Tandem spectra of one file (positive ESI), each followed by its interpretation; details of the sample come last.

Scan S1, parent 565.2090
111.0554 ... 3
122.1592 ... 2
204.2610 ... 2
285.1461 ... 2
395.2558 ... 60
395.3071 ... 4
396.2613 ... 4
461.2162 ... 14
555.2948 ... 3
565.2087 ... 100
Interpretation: No annotation. It comes off at 6.9 min.

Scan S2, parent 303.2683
55.0549 ... 22 [C4H7+]
67.0546 ... 24 [C5H7+]
69.0703 ... 32 [C5H9+]
81.0700 ... 41 [C6H9+]
83.0859 ... 30 [C6H11+]
93.0699 ... 28 [C7H9+]
95.0857 ... 35 [C7H11+]
97.1013 ... 15 [C7H13+]
105.0700 ... 32 [C8H9+]
107.0855 ... 35 [C8H11+]
109.1016 ... 19 [C8H13+]
119.0855 ... 27 [C9H11+]
121.0650 ... 30
121.1012 ... 28
123.1168 ... 17 [C9H15+]
131.0856 ... 19 [C10H11+]
133.1013 ... 36
135.0805 ... 18
135.1164 ... 23
145.1016 ... 21
147.1168 ... 24
149.1328 ... 19 [C11H17+]
161.1328 ... 31 [C12H17+]
177.1275 ... 58 [C12H17O+]
180.1017 ... 16
189.1638 ... 21
285.2579 ... 19 [C21H33+ (H2O lost)]
303.2686 ... 100 [C21H35O+ precursor]
Interpretation: Level 3: related to FA 20:4, with +CH2 -O (-1.9793 Da). So [M+H]+ of C21H34O. The formula is firmer than the structure. It comes off at 7.0 min.

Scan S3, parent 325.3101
55.0547 ... 32 [C4H7+]
57.0704 ... 64 [C4H9+]
67.0546 ... 41 [C5H7+]
69.0703 ... 100 [C5H9+]
71.0858 ... 49 [C5H11+]
79.0546 ... 13 [C6H7+]
81.0701 ... 77 [C6H9+]
83.0857 ... 73 [C6H11+]
85.1013 ... 35 [C6H13+]
93.0702 ... 32 [C7H9+]
95.0856 ... 85 [C7H11+]
97.0651 ... 24 [C6H9O+]
97.1013 ... 83 [C7H13+]
107.0853 ... 42 [C8H11+]
109.1013 ... 50 [C8H13+]
111.0804 ... 18 [C7H11O+]
111.1171 ... 39 [C8H15+]
121.1012 ... 69
123.1167 ... 28 [C9H15+]
125.0961 ... 21 [C8H13O+]
135.1169 ... 75
139.1116 ... 21 [C9H15O+]
149.1325 ... 48 [C11H17+]
153.1271 ... 22 [C10H17O+]
163.1476 ... 31 [C12H19+]
177.1641 ... 16 [C13H21+]
275.2733 ... 76 [C20H35+ (CH6O2 lost)]
293.2841 ... 62 [C20H37O+ (CH4O lost)]
Interpretation: Ion formula C21H41O2+; adduct and structure open. Likely class: Fatty Acyls. It comes off at 8.6 min.

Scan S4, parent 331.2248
55.0547 ... 8 [C4H7+]
67.0546 ... 20 [C5H7+]
69.0702 ... 10 [C5H9+]
79.0544 ... 12 [C6H7+]
81.0700 ... 29 [C6H9+]
83.0858 ... 6 [C6H11+]
91.0543 ... 22 [C7H7+]
93.0701 ... 18 [C7H9+]
95.0857 ... 25 [C7H11+]
105.0699 ... 25 [C8H9+]
107.0856 ... 21 [C8H11+]
109.1013 ... 14 [C8H13+]
119.0856 ... 36 [C9H11+]
121.1013 ... 21
123.1166 ... 6 [C9H15+]
131.0855 ... 14 [C10H11+]
133.1012 ... 36
135.1168 ... 11
145.1012 ... 15
147.1168 ... 28
149.1325 ... 8 [C11H17+]
159.1171 ... 9 [C12H15+]
161.1324 ... 21 [C12H17+]
173.1329 ... 10 [C13H17+]
175.1485 ... 17 [C13H19+]
189.1635 ... 10 [C14H21+]
313.2506 ... 9
331.2241 ... 100 [C19H32NaO3+ precursor]
Interpretation: Ion formula C19H32NaO3+; adduct and structure open. Another ion of the same compound would help confirm this. It comes off at 7.5 min.

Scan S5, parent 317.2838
55.0547 ... 8 [C4H7+]
67.0546 ... 21 [C5H7+]
71.0495 ... 10 [C4H7O+]
79.0544 ... 11 [C6H7+]
81.0700 ... 43 [C6H9+]
83.0857 ... 8 [C6H11+]
91.0543 ... 10 [C7H7+]
93.0699 ... 18 [C7H9+]
95.0856 ... 33 [C7H11+]
105.0698 ... 9 [C8H9+]
107.0858 ... 16 [C8H11+]
109.1013 ... 24 [C8H13+]
119.0857 ... 23 [C9H11+]
121.1010 ... 38
123.1167 ... 13 [C9H15+]
131.0854 ... 17 [C10H11+]
133.1011 ... 26
135.1168 ... 26
145.1008 ... 9
147.1164 ... 18
149.1326 ... 12 [C11H17+]
161.1329 ... 21 [C12H17+]
173.1316 ... 14 [C13H17+]
175.1477 ... 24 [C13H19+]
187.1474 ... 7 [C14H19+]
189.1641 ... 12 [C14H21+]
203.1788 ... 10 [C15H23+]
317.2838 ... 100 [C22H37O+ precursor]
Interpretation: Ion formula C22H37O+; adduct and structure open. It comes off at 8.3 min.

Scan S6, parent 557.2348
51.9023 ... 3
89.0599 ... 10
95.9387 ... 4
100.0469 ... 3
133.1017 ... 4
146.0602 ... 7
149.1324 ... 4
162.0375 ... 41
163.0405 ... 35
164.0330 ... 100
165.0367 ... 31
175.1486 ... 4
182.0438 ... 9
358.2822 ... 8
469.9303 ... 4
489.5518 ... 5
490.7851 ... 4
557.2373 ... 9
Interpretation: No annotation. It comes off at 7.1 min.

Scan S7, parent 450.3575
81.0701 ... 5 [C6H9+]
95.0856 ... 5 [C7H11+]
107.0853 ... 4 [C8H11+]
109.1012 ... 5 [C8H13+]
119.0854 ... 3 [C9H11+]
121.1012 ... 3
133.1012 ... 4
135.1165 ... 4
145.1012 ... 5
147.1168 ... 4
159.1166 ... 5 [C12H15+]
161.1322 ... 6 [C12H17+]
171.1167 ... 3 [C13H15+]
173.1333 ... 3 [C13H17+]
199.1482 ... 4 [C15H19+]
201.1634 ... 3 [C15H21+]
213.1642 ... 4 [C16H21+]
227.1798 ... 4 [C17H23+]
241.1954 ... 5 [C18H25+]
253.1952 ... 6
255.2110 ... 5
271.2059 ... 12
297.2224 ... 3
355.2632 ... 3
379.2996 ... 15 [C27H39O+ (H9NO3 lost)]
397.3101 ... 100 [C27H41O2+ (2 H2O + NH3 lost)]
415.3205 ... 18 [C27H43O3+ (H2O + NH3 lost)]
450.3600 ... 7 [C27H48NO4+ precursor]
Interpretation: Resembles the [M+NH4]+ spectrum of trihydroxycholestanoic acid (CC(CCCC(C)C1CCC2C3C(O)CC4CC(O)CCC4(C)C3CC(O)C12C)C(=O)O, m/z 468.3684); the precursor differs by -H2O. Ion formula C27H48NO4+. Treat the relationship as a lead only. It comes off at 6.9 min.

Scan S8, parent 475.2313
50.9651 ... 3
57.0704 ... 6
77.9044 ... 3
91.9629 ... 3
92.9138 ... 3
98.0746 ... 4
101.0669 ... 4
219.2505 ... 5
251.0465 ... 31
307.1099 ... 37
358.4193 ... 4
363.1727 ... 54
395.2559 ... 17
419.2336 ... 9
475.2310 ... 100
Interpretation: Unassigned. It comes off at 7.6 min.

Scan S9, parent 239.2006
55.0548 ... 23 [C4H7+]
57.0704 ... 18 [C4H9+]
67.0545 ... 20 [C5H7+]
69.0702 ... 54 [C5H9+]
81.0701 ... 50 [C6H9+]
83.0857 ... 59 [C6H11+]
93.0700 ... 9 [C7H9+]
95.0855 ... 70 [C7H11+]
97.1012 ... 47 [C7H13+]
105.0698 ... 14 [C8H9+]
107.0854 ... 20 [C8H11+]
109.1012 ... 85 [C8H13+]
111.0804 ... 9 [C7H11O+]
111.1167 ... 20 [C8H15+]
119.0856 ... 13 [C9H11+]
121.1011 ... 19
123.1168 ... 88 [C9H15+]
133.1009 ... 21
137.1324 ... 13 [C10H17+]
147.1168 ... 34
149.1324 ... 12 [C11H17+ (C4H10O2 lost)]
161.1325 ... 22 [C12H17+ (C3H10O2 lost)]
163.1480 ... 14 [C12H19+ (C3H8O2 lost)]
165.1276 ... 11 [C11H17O+ (C4H10O lost)]
177.1637 ... 21 [C13H21+ (C2H6O2 lost)]
179.1794 ... 100 [C13H23+ (C2H4O2 lost)]
203.1795 ... 79 [C15H23+ (2 H2O lost)]
221.1901 ... 46 [C15H25O+ (H2O lost)]
Interpretation: Ion formula C15H27O2+; adduct and structure open. It comes off at 6.6 min.

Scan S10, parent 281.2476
55.0547 ... 14 [C4H7+]
57.0340 ... 10
57.0703 ... 11 [C4H9+]
67.0546 ... 48 [C5H7+]
69.0702 ... 29 [C5H9+]
71.0496 ... 13 [C4H7O+]
71.0858 ... 100 [C5H11+]
79.0544 ... 15 [C6H7+]
81.0700 ... 64 [C6H9+]
83.0492 ... 11 [C5H7O+]
83.0856 ... 18 [C6H11+]
93.0699 ... 26 [C7H9+]
95.0855 ... 49 [C7H11+]
99.0804 ... 91 [C6H11O+]
105.0698 ... 10 [C8H9+]
107.0856 ... 19 [C8H11+]
109.1011 ... 37 [C8H13+]
119.0856 ... 12 [C9H11+]
121.1010 ... 15
123.0805 ... 9 [C8H11O+]
123.1166 ... 21 [C9H15+]
127.1117 ... 21
133.1009 ... 11
149.1323 ... 18 [C11H17+]
151.1118 ... 41
153.1271 ... 14
263.2369 ... 19
281.2517 ... 32
Interpretation: Level 3: C18H32O2 | [M+H]+ | FA 18:2 or isomer. Ambiguous: Chaulmoogric Acid fits too. It comes off at 6.8 min.

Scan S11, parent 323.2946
55.0548 ... 17 [C4H7+]
57.0704 ... 37 [C4H9+]
69.0702 ... 83 [C5H9+]
71.0858 ... 28 [C5H11+]
81.0700 ... 78 [C6H9+]
83.0857 ... 81 [C6H11+]
95.0856 ... 97 [C7H11+]
97.1012 ... 74 [C7H13+]
107.0855 ... 27 [C8H11+]
109.1012 ... 100 [C8H13+]
111.1168 ... 53 [C8H15+]
119.0858 ... 17 [C9H11+]
121.1012 ... 28
123.1168 ... 69 [C9H15+]
133.1010 ... 17
135.1169 ... 24
137.1325 ... 35 [C10H17+]
147.1168 ... 29
149.1326 ... 27 [C11H17+]
161.1328 ... 31 [C12H17+]
163.1485 ... 19 [C12H19+]
165.1273 ... 18 [C11H17O+]
175.1485 ... 21 [C13H19+]
177.1637 ... 16 [C13H21+]
217.1950 ... 27
249.2578 ... 66 [C18H33+ (C3H6O2 lost)]
273.2577 ... 71 [C20H33+ (CH6O2 lost)]
291.2685 ... 58 [C20H35O+ (CH4O lost)]
Interpretation: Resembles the [M+H-H2O]+ spectrum of FA 18:1;O methyl ester (m/z 295.2632); the precursor differs by +C2H4. Ion formula C21H39O2+. Probably C2H4 more (chain two carbons longer, or two methyls); the site is not known. Treat the relationship as a lead only. It comes off at 6.5 min.

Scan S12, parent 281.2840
55.0548 ... 11 [C4H7+]
57.0704 ... 100 [C4H9+]
67.0546 ... 36 [C5H7+]
69.0702 ... 26 [C5H9+]
71.0858 ... 99 [C5H11+]
81.0700 ... 79 [C6H9+]
83.0857 ... 29 [C6H11+]
85.0648 ... 4 [C5H9O+]
85.1013 ... 4 [C6H13+]
95.0855 ... 51 [C7H11+]
97.1012 ... 22 [C7H13+]
99.0804 ... 2 [C6H11O+]
101.0963 ... 6
109.1012 ... 32 [C8H13+]
111.1168 ... 9 [C8H15+]
113.0962 ... 3 [C7H13O+]
123.1168 ... 36 [C9H15+]
125.1324 ... 5 [C9H17+]
127.1121 ... 3
137.1324 ... 12 [C10H17+]
141.1273 ... 66
151.1488 ... 7 [C11H19+]
165.1637 ... 4 [C12H21+]
169.1585 ... 5
179.1793 ... 4
193.1953 ... 2
263.2738 ... 15 [C19H35+ (H2O lost)]
281.2838 ... 34 [C19H37O+ precursor]
Interpretation: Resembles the [M+H-H2O]+ spectrum of stearic acid (CCCCCCCCCCCCCCCCCC(=O)O, m/z 267.2682); the precursor differs by +CH2. Ion formula C19H37O+. Suggests one more CH2 (methylated form or homolog). Treat the relationship as a lead only. It comes off at 7.8 min.

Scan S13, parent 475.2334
81.0699 ... 13 [C6H9+]
95.0856 ... 13 [C7H11+]
107.0855 ... 21 [C8H11+]
121.1011 ... 15
145.1011 ... 58
149.1327 ... 22 [C11H17+]
159.1172 ... 18 [C12H15+]
161.1331 ... 13 [C12H17+]
171.1166 ... 16 [C13H15+]
183.1167 ... 27 [C14H15+]
197.1324 ... 23 [C15H17+]
199.1481 ... 27 [C15H19+]
201.1634 ... 12 [C15H21+]
209.1325 ... 39 [C16H17+]
211.1482 ... 67 [C16H19+]
213.1640 ... 16 [C16H21+]
227.1434 ... 26 [C16H19O+]
229.1587 ... 34 [C16H21O+]
307.2407 ... 15
309.2574 ... 100 [C23H33+]
319.2421 ... 25 [C24H31+]
323.1826 ... 15
337.2527 ... 48
351.2138 ... 22
355.2630 ... 28
369.2252 ... 43
457.2227 ... 37 [C26H33O7+ (H2O lost)]
475.2312 ... 47 [C26H35O8+ precursor]
Interpretation: The ion is best explained as C26H35O8+. It comes off at 6.6 min.

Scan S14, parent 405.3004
67.0545 ... 15 [C5H7+]
79.0545 ... 12 [C6H7+]
81.0701 ... 28 [C6H9+]
93.0700 ... 17 [C7H9+]
95.0853 ... 33 [C7H11+]
105.0700 ... 11 [C8H9+]
107.0855 ... 24 [C8H11+]
109.1011 ... 25 [C8H13+]
121.1011 ... 26
123.1167 ... 11 [C9H15+]
133.1013 ... 20
135.1167 ... 37
145.1013 ... 11
147.1170 ... 27
149.1327 ... 17 [C11H17+]
161.1322 ... 30 [C12H17+]
175.1479 ... 18 [C13H19+]
201.1644 ... 13 [C15H21+]
215.1790 ... 14 [C16H23+]
221.1535 ... 11 [C14H21O2+]
247.1701 ... 14 [C16H23O2+]
263.2003 ... 12 [C17H27O2+]
275.2014 ... 13 [C18H27O2+]
321.2563 ... 35
339.2701 ... 34
357.2785 ... 100 [C24H37O2+ (CH4O2 lost)]
387.2312 ... 15
387.2743 ... 15
Interpretation: Ion formula C25H41O4+; adduct and structure open. It comes off at 7.4 min.

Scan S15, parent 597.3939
81.0701 ... 7 [C6H9+]
93.0699 ... 8 [C7H9+]
95.0855 ... 8 [C7H11+]
105.0698 ... 10 [C8H9+]
107.0855 ... 29 [C8H11+]
109.1010 ... 15 [C8H13+]
111.0804 ... 9 [C7H11O+]
119.0855 ... 38 [C9H11+]
121.1011 ... 8
131.0854 ... 9 [C10H11+]
133.0647 ... 9 [C9H9O+]
133.1009 ... 15
135.0804 ... 19 [C9H11O+]
135.1168 ... 8
143.0854 ... 6 [C11H11+]
145.1011 ... 12
147.1167 ... 100
157.1006 ... 14 [C12H13+]
159.1172 ... 14 [C12H15+]
161.1324 ... 11 [C12H17+]
171.1171 ... 11 [C13H15+]
173.1324 ... 30 [C13H17+]
183.1166 ... 6 [C14H15+]
185.1327 ... 8 [C14H17+]
195.1165 ... 7 [C15H15+]
197.1321 ... 8 [C15H17+]
201.1282 ... 14 [C14H17O+]
209.1323 ... 9 [C16H17+]
Interpretation: Ion formula C40H53O4+; adduct and structure open. It comes off at 8.6 min.

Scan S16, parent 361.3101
55.0547 ... 33 [C4H7+]
57.0704 ... 71 [C4H9+]
67.0547 ... 64 [C5H7+]
69.0703 ... 59 [C5H9+]
71.0858 ... 32 [C5H11+]
79.0546 ... 38 [C6H7+]
81.0700 ... 100 [C6H9+]
83.0857 ... 36 [C6H11+]
91.0541 ... 27 [C7H7+]
93.0697 ... 72 [C7H9+]
95.0856 ... 89 [C7H11+]
97.0647 ... 38 [C6H9O+]
97.1008 ... 25 [C7H13+]
104.9680 ... 47
105.0697 ... 40 [C8H9+]
107.0855 ... 53 [C8H11+]
109.1012 ... 49 [C8H13+]
119.0857 ... 38 [C9H11+]
121.1013 ... 60
122.9787 ... 57
131.0853 ... 44 [C10H11+]
133.1011 ... 39
135.1169 ... 36
145.1013 ... 46
147.1165 ... 32
149.0961 ... 25 [C10H13O+]
329.2479 ... 33
361.3117 ... 30 [C24H41O2+ precursor]
Interpretation: Ion formula C24H41O2+; adduct and structure open. Likely class: Fatty Acyls. It comes off at 7.3 min.

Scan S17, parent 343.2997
67.0546 ... 21 [C5H7+]
69.0703 ... 12 [C5H9+]
79.0545 ... 10 [C6H7+]
81.0701 ... 27 [C6H9+]
91.0545 ... 14 [C7H7+]
93.0701 ... 16 [C7H9+]
95.0857 ... 25 [C7H11+]
105.0700 ... 17 [C8H9+]
107.0858 ... 14 [C8H11+]
109.1012 ... 18 [C8H13+]
117.0700 ... 27 [C9H9+]
119.0857 ... 13 [C9H11+]
121.1011 ... 9
131.0858 ... 29 [C10H11+]
133.1012 ... 14
143.0855 ... 13 [C11H11+]
145.1014 ... 30
147.1171 ... 9
157.1016 ... 10 [C12H13+]
159.1171 ... 28 [C12H15+]
171.1172 ... 11 [C13H15+]
173.1326 ... 24 [C13H17+]
175.1480 ... 12 [C13H19+]
185.1331 ... 11 [C14H17+]
187.1487 ... 14 [C14H19+]
201.1642 ... 15 [C15H21+]
215.1798 ... 11 [C16H23+]
343.2986 ... 100 [C24H39O+ precursor]
Interpretation: Ion formula C24H39O+; adduct and structure open. It comes off at 7.2 min.

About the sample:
Source given for the study: environmental samples
Acquired on: Q Exactive
Preparation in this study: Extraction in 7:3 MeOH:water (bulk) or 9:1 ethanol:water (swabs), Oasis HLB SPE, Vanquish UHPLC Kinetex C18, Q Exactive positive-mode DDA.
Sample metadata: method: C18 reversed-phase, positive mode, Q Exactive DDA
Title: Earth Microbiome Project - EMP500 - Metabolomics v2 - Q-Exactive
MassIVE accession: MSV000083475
